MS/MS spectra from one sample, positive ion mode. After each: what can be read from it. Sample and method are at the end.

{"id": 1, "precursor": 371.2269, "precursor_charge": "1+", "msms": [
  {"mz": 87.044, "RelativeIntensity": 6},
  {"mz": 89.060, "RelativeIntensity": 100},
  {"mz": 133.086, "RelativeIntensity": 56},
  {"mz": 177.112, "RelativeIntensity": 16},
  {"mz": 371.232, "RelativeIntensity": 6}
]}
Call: Ion formula C16H35O9+; adduct and structure open. Likely class: Organooxygen compounds. Possibly formed in the source. Estimated probability 0.99. Elutes at 164 s.
Assigned peaks: 177.112 C8H17O4+; 133.086 C6H13O3+; 89.060 C4H9O2+; 87.044 C4H7O2+

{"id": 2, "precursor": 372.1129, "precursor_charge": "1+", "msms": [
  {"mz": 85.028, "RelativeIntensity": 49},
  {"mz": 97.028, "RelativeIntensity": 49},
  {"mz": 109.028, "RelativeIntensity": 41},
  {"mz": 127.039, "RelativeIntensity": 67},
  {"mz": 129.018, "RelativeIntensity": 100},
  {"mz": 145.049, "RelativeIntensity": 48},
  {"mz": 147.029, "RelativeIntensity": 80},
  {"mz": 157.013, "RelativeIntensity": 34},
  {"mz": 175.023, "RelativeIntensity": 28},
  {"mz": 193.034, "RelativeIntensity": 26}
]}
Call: Likely formula C12H18O12 ([M+NH4]+, ion C12H22NO12+). Estimated probability 0.99. Elutes at 23 s.
Assigned peaks: 193.034 C6H9O7+; 175.023 C6H7O6+; 157.013 C6H5O5+; 147.029 C5H7O5+; 145.049 C6H9O4+; 129.018 C5H5O4+; 127.039 C6H7O3+; 109.028 C6H5O2+; 97.028 C5H5O2+; 85.028 C4H5O2+
Candidates for C12H18O12 [M+NH4]+, with the chance of each: O=CC(O)C(O)C(O)C(O)COC(=O)CC(O)(CC(=O)O)C(=O)O, p=0.08; O=C(O)CC(O)(CC(=O)OCC1OC(O)C(O)C(O)C1O)C(=O)O (in silico), p=0.03; not listed, p=0.89

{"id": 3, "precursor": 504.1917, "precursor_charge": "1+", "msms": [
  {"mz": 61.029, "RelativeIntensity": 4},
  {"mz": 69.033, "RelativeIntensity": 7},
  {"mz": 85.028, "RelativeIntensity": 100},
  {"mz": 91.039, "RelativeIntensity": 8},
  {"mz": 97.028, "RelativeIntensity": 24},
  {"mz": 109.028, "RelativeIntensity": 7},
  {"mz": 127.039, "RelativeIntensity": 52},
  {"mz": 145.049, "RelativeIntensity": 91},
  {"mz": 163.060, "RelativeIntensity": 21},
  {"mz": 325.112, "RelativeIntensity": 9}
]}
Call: Likely formula C18H30O15 ([M+NH4]+, ion C18H34NO15+). Estimated probability 0.99. Elutes at 24 s.
Assigned peaks: 325.112 C12H21O10+; 163.060 C6H11O5+; 145.049 C6H9O4+; 127.039 C6H7O3+; 109.028 C6H5O2+; 97.028 C5H5O2+; 91.039 C3H7O3+; 85.028 C4H5O2+; 69.033 C4H5O+; 61.029 C2H5O2+

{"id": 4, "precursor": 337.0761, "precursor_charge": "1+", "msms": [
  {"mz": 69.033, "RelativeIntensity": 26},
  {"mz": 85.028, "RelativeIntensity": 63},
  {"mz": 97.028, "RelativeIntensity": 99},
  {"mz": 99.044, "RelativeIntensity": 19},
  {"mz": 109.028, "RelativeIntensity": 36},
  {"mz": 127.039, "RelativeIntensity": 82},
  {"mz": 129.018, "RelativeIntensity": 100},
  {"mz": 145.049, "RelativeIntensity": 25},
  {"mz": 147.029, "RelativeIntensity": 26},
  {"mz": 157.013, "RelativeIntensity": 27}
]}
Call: Ion formula C12H17O11+; adduct and structure open. Estimated probability 0.99. Elutes at 24 s.
Assigned peaks: 157.013 C6H5O5+; 147.029 C5H7O5+; 145.049 C6H9O4+; 129.018 C5H5O4+; 127.039 C6H7O3+; 109.028 C6H5O2+; 99.044 C5H7O2+; 97.028 C5H5O2+; 85.028 C4H5O2+; 69.033 C4H5O+

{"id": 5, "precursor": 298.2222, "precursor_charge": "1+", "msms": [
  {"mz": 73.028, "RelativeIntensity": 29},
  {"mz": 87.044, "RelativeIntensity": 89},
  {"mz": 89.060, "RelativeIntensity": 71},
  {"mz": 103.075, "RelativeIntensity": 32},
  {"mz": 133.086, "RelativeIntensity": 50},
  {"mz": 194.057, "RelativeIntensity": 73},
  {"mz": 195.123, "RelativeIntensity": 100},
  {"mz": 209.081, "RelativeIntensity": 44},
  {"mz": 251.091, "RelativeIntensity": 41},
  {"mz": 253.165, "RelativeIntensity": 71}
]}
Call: Likely formula C13H28O6 ([M+NH4]+, ion C13H32NO6+). Estimated probability 0.92. Elutes at 134 s.
Assigned peaks: 253.165 C11H25O6+; 195.123 C8H19O5+; 133.086 C6H13O3+; 103.075 C5H11O2+; 89.060 C4H9O2+; 87.044 C4H7O2+; 73.028 C3H5O2+

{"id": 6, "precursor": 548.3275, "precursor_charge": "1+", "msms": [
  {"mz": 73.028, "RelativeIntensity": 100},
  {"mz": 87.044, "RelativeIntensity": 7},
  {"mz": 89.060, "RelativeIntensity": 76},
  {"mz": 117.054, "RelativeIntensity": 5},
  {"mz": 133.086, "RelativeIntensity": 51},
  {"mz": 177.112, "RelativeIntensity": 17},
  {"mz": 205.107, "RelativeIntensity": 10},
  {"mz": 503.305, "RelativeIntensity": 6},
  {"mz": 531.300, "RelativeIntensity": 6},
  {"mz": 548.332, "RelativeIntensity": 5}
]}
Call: Likely formula C23H46O13 ([M+NH4]+, ion C23H50NO13+). Estimated probability 0.88. Elutes at 205 s.
Assigned peaks: 548.332 C23H50NO13+ precursor; 531.300 C23H47O13+; 503.305 C22H47O12+; 205.107 C9H17O5+; 177.112 C8H17O4+; 133.086 C6H13O3+; 117.054 C5H9O3+; 89.060 C4H9O2+; 87.044 C4H7O2+; 73.028 C3H5O2+
Candidates for C23H46O13 [M+NH4]+, with the chance of each: O=COCCOCCOCCOCCOCCOCCOCCOCCOCCOCCOCCO (in silico), p=0.20; not listed, p=0.80

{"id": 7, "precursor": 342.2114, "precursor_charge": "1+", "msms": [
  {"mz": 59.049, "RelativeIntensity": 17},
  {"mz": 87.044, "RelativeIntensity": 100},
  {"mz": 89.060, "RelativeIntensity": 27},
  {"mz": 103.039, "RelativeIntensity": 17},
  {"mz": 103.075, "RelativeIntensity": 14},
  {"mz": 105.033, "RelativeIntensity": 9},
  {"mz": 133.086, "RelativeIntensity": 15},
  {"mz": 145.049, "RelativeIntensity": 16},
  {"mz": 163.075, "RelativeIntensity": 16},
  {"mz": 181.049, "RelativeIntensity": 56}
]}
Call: Likely formula C14H28O8 ([M+NH4]+, ion C14H32NO8+). Estimated probability 0.96. Elutes at 175 s.
Assigned peaks: 181.049 C9H9O4+; 163.075 C10H11O2+; 145.049 C6H9O4+; 133.086 C6H13O3+; 105.033 C7H5O+; 103.075 C5H11O2+; 103.039 C4H7O3+; 89.060 C4H9O2+; 87.044 C4H7O2+; 59.049 C3H7O+
Candidates for C14H28O8 [M+NH4]+, with the chance of each: formylmethyl hexaethylene glycol, O=CCOCCOCCOCCOCCOCCOCCO, p=0.16; not listed, p=0.84

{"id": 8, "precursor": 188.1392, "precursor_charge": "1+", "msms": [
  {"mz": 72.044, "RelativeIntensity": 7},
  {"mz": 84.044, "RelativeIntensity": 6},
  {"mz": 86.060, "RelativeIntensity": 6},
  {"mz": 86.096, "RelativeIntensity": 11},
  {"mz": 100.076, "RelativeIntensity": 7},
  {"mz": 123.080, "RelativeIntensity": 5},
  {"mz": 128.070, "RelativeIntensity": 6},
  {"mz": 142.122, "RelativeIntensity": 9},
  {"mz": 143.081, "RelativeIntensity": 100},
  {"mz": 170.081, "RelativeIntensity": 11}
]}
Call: Ion formula C8H18N3O2+; adduct and structure open. Estimated probability 0.96. Elutes at 27 s.
Assigned peaks: 143.081 C6H11N2O2+; 128.070 C6H10NO2+; 100.076 C5H10NO+; 86.096 C5H12N+; 86.060 C4H8NO+; 84.044 C4H6NO+; 72.044 C3H6NO+

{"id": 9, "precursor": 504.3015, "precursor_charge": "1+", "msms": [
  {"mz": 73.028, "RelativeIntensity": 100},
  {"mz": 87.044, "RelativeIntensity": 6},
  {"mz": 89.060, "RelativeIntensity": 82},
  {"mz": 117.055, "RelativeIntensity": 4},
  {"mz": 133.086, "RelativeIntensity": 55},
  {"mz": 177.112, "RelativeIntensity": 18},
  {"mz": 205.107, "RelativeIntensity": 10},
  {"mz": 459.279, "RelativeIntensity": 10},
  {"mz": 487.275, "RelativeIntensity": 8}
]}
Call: Likely formula C21H42O12 ([M+NH4]+, ion C21H46NO12+). Estimated probability 0.93. Elutes at 199 s.
Assigned peaks: 487.275 C21H43O12+; 459.279 C20H43O11+; 205.107 C9H17O5+; 177.112 C8H17O4+; 133.086 C6H13O3+; 117.055 C5H9O3+; 89.060 C4H9O2+; 87.044 C4H7O2+; 73.028 C3H5O2+

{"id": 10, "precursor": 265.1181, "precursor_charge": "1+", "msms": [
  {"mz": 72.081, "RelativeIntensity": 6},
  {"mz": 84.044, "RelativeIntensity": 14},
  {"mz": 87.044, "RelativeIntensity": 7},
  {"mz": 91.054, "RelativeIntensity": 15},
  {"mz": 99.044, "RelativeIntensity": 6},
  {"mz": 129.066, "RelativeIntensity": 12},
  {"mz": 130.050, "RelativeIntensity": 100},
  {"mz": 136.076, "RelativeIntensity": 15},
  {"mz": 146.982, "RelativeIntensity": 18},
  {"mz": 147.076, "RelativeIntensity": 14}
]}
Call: Tentative: Phenylacetylglutamine (C13H16N2O4, [M+H]+), NC(=O)CCC(NC(=O)Cc1ccccc1)C(=O)O, or a close isomer. Belongs to Organic acids and derivatives > Carboxylic acids and derivatives. Elutes at 102 s.
Assigned peaks: 147.076 C5H11N2O3+; 136.076 C8H10NO+; 130.050 C5H8NO3+; 129.066 C5H9N2O2+; 91.054 C7H7+; 84.044 C4H6NO+

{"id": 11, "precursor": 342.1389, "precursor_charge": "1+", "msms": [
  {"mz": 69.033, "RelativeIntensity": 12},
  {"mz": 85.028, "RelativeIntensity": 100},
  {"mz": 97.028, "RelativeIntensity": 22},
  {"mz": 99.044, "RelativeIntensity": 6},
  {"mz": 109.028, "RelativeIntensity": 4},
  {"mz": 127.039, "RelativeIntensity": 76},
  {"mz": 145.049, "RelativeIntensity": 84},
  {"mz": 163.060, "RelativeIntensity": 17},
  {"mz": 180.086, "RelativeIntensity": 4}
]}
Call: Likely formula C12H20O10 ([M+NH4]+, ion C12H24NO10+). Estimated probability 0.99. Elutes at 22 s.
Assigned peaks: 180.086 C6H14NO5+; 163.060 C6H11O5+; 145.049 C6H9O4+; 127.039 C6H7O3+; 109.028 C6H5O2+; 99.044 C5H7O2+; 97.028 C5H5O2+; 85.028 C4H5O2+; 69.033 C4H5O+
Candidates for C12H20O10 [M+NH4]+, with the chance of each: bis-fructose 2',1:2,1'-dianhydride, OCC1OC2(COC3(CO2)OC(CO)C(O)C3O)C(O)C1O, p=0.11; OCC1OC(O)C(O)C(O)C1OC1OC2COC(C2O)C1O, p=0.10; OCC1OC2OCC3(OCC(O)C(O)C3O)OC2C(O)C1O, p=0.10; OCC1OC2OC3C(OC(CO)C(O)C3O)OC2C(O)C1O, p=0.10; OCC1OC2OCC3(OC(CO)C(O)C3O)OC2C(O)C1O, p=0.09; not listed, p=0.50

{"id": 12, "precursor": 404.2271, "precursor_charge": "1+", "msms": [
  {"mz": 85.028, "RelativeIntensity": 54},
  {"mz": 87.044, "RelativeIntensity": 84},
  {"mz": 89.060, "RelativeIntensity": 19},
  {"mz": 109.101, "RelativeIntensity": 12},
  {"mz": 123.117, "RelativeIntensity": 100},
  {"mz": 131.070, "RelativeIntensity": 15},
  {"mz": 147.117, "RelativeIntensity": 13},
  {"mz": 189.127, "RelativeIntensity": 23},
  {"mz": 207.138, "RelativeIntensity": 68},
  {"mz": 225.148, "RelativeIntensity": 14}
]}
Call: Likely formula C19H30O8 ([M+NH4]+, ion C19H34NO8+). Likely class: Prenol lipids. Estimated probability 0.96. Elutes at 142 s.
Assigned peaks: 225.148 C13H21O3+; 207.138 C13H19O2+; 189.127 C13H17O+; 147.117 C11H15+; 131.070 C6H11O3+; 123.117 C9H15+; 109.101 C8H13+; 89.060 C4H9O2+; 87.044 C4H7O2+; 85.028 C4H5O2+
Candidates for C19H30O8 [M+NH4]+, with the chance of each: CC(=O)C=C(O)C1=C(C)CC(OC2OC(CO)C(O)C(O)C2O)CC1(C)C, p=0.23; CC(=O)C=CC12OC1(C)CC(OC1OC(CO)C(O)C(O)C1O)CC2(C)C, p=0.08; Sonchuionoside C, CC(=O)C=CC1=C(C)C(O)C(OC2OC(CO)C(O)C(O)C2O)CC1(C)C, p=0.06; Citroside A, CC(=O)C=C=C1C(C)(C)CC(O)CC1(C)OC1OC(CO)C(O)C(O)C1O, p=0.04; not listed, p=0.59

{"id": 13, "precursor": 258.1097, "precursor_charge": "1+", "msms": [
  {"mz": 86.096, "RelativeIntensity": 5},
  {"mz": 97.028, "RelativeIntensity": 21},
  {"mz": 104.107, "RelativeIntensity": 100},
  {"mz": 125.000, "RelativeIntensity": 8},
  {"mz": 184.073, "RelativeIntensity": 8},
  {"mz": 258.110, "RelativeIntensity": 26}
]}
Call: Putatively Glycero-3-phosphocholine (C8H21NO6P, [M]+): P(=O)(O)(OCC[N+](C)(C)C)OCC(O)CO. Elutes at 21 s.
Assigned peaks: 258.110 C8H21NO6P+ precursor; 184.073 C5H15NO4P+; 125.000 C2H6O4P+; 104.107 C5H14NO+; 86.096 C5H12N+

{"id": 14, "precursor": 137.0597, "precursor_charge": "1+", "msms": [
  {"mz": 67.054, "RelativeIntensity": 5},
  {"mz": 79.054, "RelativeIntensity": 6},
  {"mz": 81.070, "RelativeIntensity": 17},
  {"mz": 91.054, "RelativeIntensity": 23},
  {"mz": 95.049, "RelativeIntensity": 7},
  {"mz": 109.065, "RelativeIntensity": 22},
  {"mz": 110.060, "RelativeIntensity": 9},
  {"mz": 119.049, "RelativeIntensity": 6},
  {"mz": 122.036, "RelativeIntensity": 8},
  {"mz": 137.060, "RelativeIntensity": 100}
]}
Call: Ion formula C8H9O2+; adduct and structure open. Estimated probability 1.00. Elutes at 30 s.
Assigned peaks: 137.060 C8H9O2+ precursor; 122.036 C7H6O2+•; 119.049 C8H7O+; 109.065 C7H9O+; 95.049 C6H7O+; 91.054 C7H7+; 81.070 C6H9+; 79.054 C6H7+; 67.054 C5H7+

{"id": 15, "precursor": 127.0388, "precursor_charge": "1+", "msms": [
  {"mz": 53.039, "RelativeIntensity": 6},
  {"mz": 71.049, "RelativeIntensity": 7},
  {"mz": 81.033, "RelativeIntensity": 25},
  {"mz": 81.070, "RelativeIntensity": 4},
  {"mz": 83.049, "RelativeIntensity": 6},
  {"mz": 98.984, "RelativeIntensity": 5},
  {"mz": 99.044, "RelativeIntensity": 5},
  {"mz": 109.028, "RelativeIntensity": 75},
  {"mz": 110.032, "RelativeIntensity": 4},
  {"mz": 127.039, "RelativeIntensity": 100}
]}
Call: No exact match. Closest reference: 3,4-dihydroxyphenylglycol, OCC(O)c1ccc(O)c(O)c1 ([M+H-H2O]+ 153.0546), shifted by -26.0157 (-C2H2). That gives C6H7O3+. The formula is firmer than the structure. Elutes at 211 s.
Assigned peaks: 127.039 C6H7O3+ precursor; 109.028 C6H5O2+; 99.044 C5H7O2+; 83.049 C5H7O+; 81.033 C5H5O+; 71.049 C4H7O+; 53.039 C4H5+

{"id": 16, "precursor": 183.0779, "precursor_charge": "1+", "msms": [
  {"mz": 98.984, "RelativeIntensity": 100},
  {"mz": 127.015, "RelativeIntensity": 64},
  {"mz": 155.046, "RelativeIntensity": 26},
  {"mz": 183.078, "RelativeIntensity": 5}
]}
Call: Best structure, with high confidence: Triethyl phosphate, CCOP(=O)(OCC)OCC (C6H15O4P, [M+H]+). Likely class: Organic phosphoric acids and derivatives. Estimated probability 0.98. Elutes at 206 s.
Assigned peaks: 183.078 C6H16O4P+ precursor; 155.046 C4H12O4P+; 127.015 C2H8O4P+; 98.984 H4O4P+
Candidates for C6H15O4P [M+H]+, with the chance of each: Triethyl phosphate, CCOP(=O)(OCC)OCC, p=0.98; not listed, p=0.02

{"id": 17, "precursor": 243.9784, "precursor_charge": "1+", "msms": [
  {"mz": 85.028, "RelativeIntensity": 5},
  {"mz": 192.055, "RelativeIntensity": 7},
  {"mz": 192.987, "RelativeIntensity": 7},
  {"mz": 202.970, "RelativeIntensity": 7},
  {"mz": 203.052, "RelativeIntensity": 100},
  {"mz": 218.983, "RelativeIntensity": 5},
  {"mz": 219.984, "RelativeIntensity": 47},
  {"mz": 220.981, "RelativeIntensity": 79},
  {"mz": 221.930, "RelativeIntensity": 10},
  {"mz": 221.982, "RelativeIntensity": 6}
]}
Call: Unassigned. Elutes at 14 s.

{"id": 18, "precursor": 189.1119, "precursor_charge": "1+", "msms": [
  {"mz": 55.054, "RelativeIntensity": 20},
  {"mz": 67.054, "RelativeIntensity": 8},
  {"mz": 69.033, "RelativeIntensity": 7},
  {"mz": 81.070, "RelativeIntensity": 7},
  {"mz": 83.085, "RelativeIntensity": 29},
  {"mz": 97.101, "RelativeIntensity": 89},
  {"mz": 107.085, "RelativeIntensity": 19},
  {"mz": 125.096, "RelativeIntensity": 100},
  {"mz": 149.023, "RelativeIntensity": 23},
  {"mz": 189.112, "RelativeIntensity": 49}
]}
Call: Ion formula C9H17O4+; adduct and structure open. Likely class: Fatty Acyls. Possibly formed in the source. Estimated probability 1.00. Elutes at 207 s.
Assigned peaks: 189.112 C9H17O4+ precursor; 125.096 C8H13O+; 107.085 C8H11+; 97.101 C7H13+; 83.085 C6H11+; 81.070 C6H9+; 69.033 C4H5O+; 67.054 C5H7+; 55.054 C4H7+

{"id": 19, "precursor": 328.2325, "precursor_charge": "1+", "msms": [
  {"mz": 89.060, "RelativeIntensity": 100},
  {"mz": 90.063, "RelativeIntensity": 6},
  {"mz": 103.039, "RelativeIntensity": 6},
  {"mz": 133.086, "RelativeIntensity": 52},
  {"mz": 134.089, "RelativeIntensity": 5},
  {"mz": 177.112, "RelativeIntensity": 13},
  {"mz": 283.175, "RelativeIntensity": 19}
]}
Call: Likely formula C14H30O7 ([M+NH4]+, ion C14H34NO7+). Likely class: Organooxygen compounds. Estimated probability 0.94. Elutes at 121 s.
Assigned peaks: 283.175 C12H27O7+; 177.112 C8H17O4+; 133.086 C6H13O3+; 103.039 C4H7O3+; 89.060 C4H9O2+
Candidates for C14H30O7 [M+NH4]+, with the chance of each: CCOCCOCCOCCOCCOCCOCCO, p=0.48; CCC(O)COCCOCCOCCOCCOCCO, p=0.03; not listed, p=0.49

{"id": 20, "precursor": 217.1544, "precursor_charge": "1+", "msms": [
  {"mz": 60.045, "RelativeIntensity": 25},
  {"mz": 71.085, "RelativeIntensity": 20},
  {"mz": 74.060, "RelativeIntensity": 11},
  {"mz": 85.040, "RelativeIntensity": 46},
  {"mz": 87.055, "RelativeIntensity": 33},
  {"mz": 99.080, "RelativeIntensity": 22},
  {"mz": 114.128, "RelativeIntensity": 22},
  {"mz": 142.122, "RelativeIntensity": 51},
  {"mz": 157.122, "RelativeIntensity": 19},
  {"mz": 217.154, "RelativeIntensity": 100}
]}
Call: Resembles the [M+NH4]+ spectrum of prima-1 (O=C1C2CCN(CC2)C1(CO)CO, m/z 203.1390); the precursor differs by +CH2. That gives C10H17NO3 ([M+NH4]+). Suggests one more CH2 (methylated form or homolog). Treat the relationship as a lead only. Elutes at 191 s.
Assigned peaks: 217.154 C10H21N2O3+ precursor; 157.122 C9H17O2+; 142.122 C8H16NO+; 114.128 C7H16N+; 99.080 C6H11O+; 87.055 C3H7N2O+; 85.040 C3H5N2O+; 74.060 C3H8NO+; 71.085 C5H11+; 60.045 C2H6NO+

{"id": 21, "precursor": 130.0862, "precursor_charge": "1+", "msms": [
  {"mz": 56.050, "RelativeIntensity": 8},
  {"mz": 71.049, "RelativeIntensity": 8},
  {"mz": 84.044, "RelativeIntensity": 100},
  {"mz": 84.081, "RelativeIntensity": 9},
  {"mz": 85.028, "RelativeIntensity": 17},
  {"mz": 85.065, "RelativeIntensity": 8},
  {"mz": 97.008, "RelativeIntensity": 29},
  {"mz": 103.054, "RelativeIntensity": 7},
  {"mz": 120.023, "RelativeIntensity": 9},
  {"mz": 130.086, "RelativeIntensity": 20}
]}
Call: Ion formula C6H12NO2+; adduct and structure open. Estimated probability 1.00. Elutes at 39 s.
Assigned peaks: 130.086 C6H12NO2+ precursor; 85.065 C5H9O+; 85.028 C4H5O2+; 84.081 C5H10N+; 84.044 C4H6NO+; 71.049 C4H7O+; 56.050 C3H6N+

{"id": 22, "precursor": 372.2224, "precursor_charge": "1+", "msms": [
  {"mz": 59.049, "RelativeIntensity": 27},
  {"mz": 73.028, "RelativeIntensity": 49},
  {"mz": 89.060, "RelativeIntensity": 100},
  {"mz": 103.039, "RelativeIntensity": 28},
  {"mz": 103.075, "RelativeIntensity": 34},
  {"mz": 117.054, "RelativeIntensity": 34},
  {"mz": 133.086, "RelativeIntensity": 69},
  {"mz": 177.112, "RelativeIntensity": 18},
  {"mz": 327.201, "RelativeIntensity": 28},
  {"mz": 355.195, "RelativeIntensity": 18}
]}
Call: Likely formula C15H30O9 ([M+NH4]+, ion C15H34NO9+). Likely class: Carboxylic acids and derivatives. Estimated probability 0.93. Elutes at 175 s.
Assigned peaks: 355.195 C15H31O9+; 327.201 C14H31O8+; 177.112 C8H17O4+; 133.086 C6H13O3+; 117.054 C5H9O3+; 103.075 C5H11O2+; 103.039 C4H7O3+; 89.060 C4H9O2+; 73.028 C3H5O2+; 59.049 C3H7O+
Candidates for C15H30O9 [M+NH4]+, with the chance of each: O=COCCOCCOCCOCCOCCOCCOCCO (in silico), p=0.22; O=C(O)CCOCCOCCOCCOCCOCCOCCO, p=0.05; not listed, p=0.73

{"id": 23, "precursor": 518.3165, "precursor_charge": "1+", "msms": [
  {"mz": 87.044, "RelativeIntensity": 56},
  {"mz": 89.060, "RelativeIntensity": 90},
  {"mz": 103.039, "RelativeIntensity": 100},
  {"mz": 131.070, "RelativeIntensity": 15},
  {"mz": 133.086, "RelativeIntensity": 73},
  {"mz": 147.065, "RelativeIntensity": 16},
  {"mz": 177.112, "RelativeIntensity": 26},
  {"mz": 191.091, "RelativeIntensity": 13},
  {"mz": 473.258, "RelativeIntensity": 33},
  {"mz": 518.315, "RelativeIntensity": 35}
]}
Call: Likely formula C22H44O12 ([M+NH4]+, ion C22H48NO12+). Likely class: Carboxylic acids and derivatives. Estimated probability 0.93. Elutes at 180 s.
Assigned peaks: 518.315 C22H48NO12+ precursor; 473.258 C20H41O12+; 191.091 C8H15O5+; 177.112 C8H17O4+; 147.065 C6H11O4+; 133.086 C6H13O3+; 131.070 C6H11O3+; 103.039 C4H7O3+; 89.060 C4H9O2+; 87.044 C4H7O2+
Candidates for C22H44O12 [M+NH4]+, with the chance of each: CCOC(=O)COCCOCCOCCOCCOCCOCCOCCOCCOCCO (in silico), p=0.20; COC(=O)CCOCCOCCOCCOCCOCCOCCOCCOCCOCCO, p=0.03; not listed, p=0.77

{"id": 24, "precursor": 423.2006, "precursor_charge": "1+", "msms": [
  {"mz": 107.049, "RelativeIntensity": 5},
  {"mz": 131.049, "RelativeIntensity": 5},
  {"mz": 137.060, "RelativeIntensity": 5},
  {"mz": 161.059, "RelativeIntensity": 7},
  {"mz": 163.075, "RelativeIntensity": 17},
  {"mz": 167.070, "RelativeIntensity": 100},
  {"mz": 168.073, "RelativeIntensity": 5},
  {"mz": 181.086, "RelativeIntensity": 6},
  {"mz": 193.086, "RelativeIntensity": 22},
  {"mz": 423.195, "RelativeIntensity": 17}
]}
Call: Ion formula C22H31O8+; adduct and structure open. Likely class: Dibenzylbutane lignans. Estimated probability 1.00. Elutes at 204 s.
Assigned peaks: 193.086 C11H13O3+; 181.086 C10H13O3+; 167.070 C9H11O3+; 163.075 C10H11O2+; 161.059 C10H9O2+; 137.060 C8H9O2+; 131.049 C9H7O+; 107.049 C7H7O+

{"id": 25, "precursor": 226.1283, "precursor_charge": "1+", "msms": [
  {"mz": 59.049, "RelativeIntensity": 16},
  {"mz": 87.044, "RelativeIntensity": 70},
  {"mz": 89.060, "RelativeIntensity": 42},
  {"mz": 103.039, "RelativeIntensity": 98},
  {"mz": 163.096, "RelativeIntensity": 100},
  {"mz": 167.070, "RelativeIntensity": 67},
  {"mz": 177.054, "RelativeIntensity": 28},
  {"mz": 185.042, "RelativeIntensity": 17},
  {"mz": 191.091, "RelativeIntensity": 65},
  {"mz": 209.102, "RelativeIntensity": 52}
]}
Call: Likely formula C8H16O6 ([M+NH4]+, ion C8H20NO6+). Estimated probability 0.97. Elutes at 32 s.
Assigned peaks: 209.102 C8H17O6+; 191.091 C8H15O5+; 163.096 C7H15O4+; 103.039 C4H7O3+; 89.060 C4H9O2+; 87.044 C4H7O2+; 59.049 C3H7O+

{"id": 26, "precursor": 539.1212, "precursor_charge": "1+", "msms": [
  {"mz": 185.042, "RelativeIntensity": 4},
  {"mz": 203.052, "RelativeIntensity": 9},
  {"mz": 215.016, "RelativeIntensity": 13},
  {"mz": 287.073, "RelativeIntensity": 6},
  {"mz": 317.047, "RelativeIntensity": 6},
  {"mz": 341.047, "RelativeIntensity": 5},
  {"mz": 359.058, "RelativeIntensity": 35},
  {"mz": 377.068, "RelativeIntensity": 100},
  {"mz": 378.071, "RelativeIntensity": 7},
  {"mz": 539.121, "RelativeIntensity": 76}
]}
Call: Likely formula C18H28O17 ([M+Na]+, ion C18H28NaO17+). Estimated probability 0.93. Elutes at 25 s.
Assigned peaks: 539.121 C18H28NaO17+ precursor; 377.068 C12H18NaO12+; 359.058 C12H16NaO11+; 341.047 C12H14NaO10+; 317.047 C10H14NaO10+; 287.073 C10H16NaO8+; 215.016 C6H8NaO7+; 203.052 C6H12NaO6+; 185.042 C6H10NaO5+
Candidates for C18H28O17 [M+Na]+, with the chance of each: O=C(O)CC(O)(CC(=O)OCC1(OC2OC(CO)C(O)C(O)C2O)OC(CO)C(O)C1O)C(=O)O, p=0.16; O=C(O)CC(O)(CC(=O)OCC1OC(OC2(CO)OC(CO)C(O)C2O)C(O)C(O)C1O)C(=O)O, p=0.14; O=C(O)CC(O)(CC(=O)OC1C(O)C(CO)OC1(CO)OC1OC(CO)C(O)C(O)C1O)C(=O)O, p=0.04; O=C(O)CC(O)(CC(=O)OC1C(OC2C(CO)OC(O)C(O)C2O)OC(CO)C(O)C1O)C(=O)O, p=0.04; not listed, p=0.62

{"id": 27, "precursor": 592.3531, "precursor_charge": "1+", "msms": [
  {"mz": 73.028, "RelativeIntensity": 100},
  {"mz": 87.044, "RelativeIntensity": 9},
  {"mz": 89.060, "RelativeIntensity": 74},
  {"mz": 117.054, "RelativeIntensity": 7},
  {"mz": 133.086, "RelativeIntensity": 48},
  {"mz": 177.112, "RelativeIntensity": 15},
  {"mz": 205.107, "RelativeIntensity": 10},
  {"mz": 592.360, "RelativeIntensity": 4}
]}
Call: Likely formula C25H50O14 ([M+NH4]+, ion C25H54NO14+). Estimated probability 0.98. Elutes at 211 s.
Assigned peaks: 592.360 C25H54NO14+ precursor; 205.107 C9H17O5+; 177.112 C8H17O4+; 133.086 C6H13O3+; 117.054 C5H9O3+; 89.060 C4H9O2+; 87.044 C4H7O2+; 73.028 C3H5O2+
Candidates for C25H50O14 [M+NH4]+, with the chance of each: O=COCCOCCOCCOCCOCCOCCOCCOCCOCCOCCOCCOCCO (in silico), p=0.19; COC(=O)COCCOCCOCCOCCOCCOCCOCCOCCOCCOCCOCCO, p=0.05; O=C(O)CCOCCOCCOCCOCCOCCOCCOCCOCCOCCOCCOCCO, p=0.04; not listed, p=0.72

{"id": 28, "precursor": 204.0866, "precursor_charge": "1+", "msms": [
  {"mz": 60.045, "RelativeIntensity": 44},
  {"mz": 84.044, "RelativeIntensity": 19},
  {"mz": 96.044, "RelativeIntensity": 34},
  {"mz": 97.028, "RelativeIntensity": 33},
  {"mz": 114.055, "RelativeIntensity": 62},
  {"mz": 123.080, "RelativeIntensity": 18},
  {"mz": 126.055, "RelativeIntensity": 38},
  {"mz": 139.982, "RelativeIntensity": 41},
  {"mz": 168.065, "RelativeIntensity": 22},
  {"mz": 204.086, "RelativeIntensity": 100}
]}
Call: Ion formula C8H14NO5+; adduct and structure open. Likely class: Organooxygen compounds. Estimated probability 1.00. Elutes at 79 s.
Assigned peaks: 204.086 C8H14NO5+ precursor; 168.065 C8H10NO3+; 126.055 C6H8NO2+; 114.055 C5H8NO2+; 97.028 C5H5O2+; 96.044 C5H6NO+; 84.044 C4H6NO+; 60.045 C2H6NO+

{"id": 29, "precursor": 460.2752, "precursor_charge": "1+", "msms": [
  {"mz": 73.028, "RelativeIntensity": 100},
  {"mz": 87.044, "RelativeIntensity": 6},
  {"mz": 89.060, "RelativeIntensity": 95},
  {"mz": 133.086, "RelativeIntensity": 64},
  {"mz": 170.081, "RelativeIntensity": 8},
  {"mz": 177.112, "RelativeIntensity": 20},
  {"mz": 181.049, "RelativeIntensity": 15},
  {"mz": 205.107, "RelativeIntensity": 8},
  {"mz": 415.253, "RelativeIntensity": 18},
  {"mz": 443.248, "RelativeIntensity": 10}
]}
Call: Likely formula C19H38O11 ([M+NH4]+, ion C19H42NO11+). Likely class: Carboxylic acids and derivatives. Estimated probability 0.95. Elutes at 191 s.
Assigned peaks: 443.248 C19H39O11+; 415.253 C18H39O10+; 205.107 C9H17O5+; 181.049 C9H9O4+; 177.112 C8H17O4+; 170.081 C8H12NO3+; 133.086 C6H13O3+; 89.060 C4H9O2+; 87.044 C4H7O2+; 73.028 C3H5O2+
Candidates for C19H38O11 [M+NH4]+, with the chance of each: O=COCCOCCOCCOCCOCCOCCOCCOCCOCCO (in silico), p=0.21; not listed, p=0.79

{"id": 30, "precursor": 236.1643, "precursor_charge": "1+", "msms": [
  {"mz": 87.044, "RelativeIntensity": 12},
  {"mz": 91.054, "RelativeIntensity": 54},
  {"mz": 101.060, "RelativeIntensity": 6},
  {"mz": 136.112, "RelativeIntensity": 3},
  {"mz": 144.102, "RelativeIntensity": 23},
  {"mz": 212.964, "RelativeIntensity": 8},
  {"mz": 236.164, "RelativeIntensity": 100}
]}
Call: Ion formula C14H22NO2+; adduct and structure open. Estimated probability 0.99. Elutes at 77 s.
Assigned peaks: 236.164 C14H22NO2+ precursor; 144.102 C7H14NO2+; 136.112 C9H14N+; 101.060 C5H9O2+; 91.054 C7H7+; 87.044 C4H7O2+
Candidates for C14H22NO2 [M]+, with the chance of each: C[N+](C)(CCCCC(=O)O)Cc1ccccc1 (in silico), p=0.17; not listed, p=0.83

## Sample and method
Source given for the study: built environment
MS platform: Q Exactive
Preparation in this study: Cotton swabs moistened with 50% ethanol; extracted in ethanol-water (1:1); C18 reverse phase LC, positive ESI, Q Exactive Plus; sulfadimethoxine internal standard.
This injection: setting: research building; extract: 50% ethanol; material: linoleum surface swab; method: C18 positive ESI Q Exactive Plus; surface location: floor_Lab
Data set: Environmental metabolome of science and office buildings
Keywords: built environment
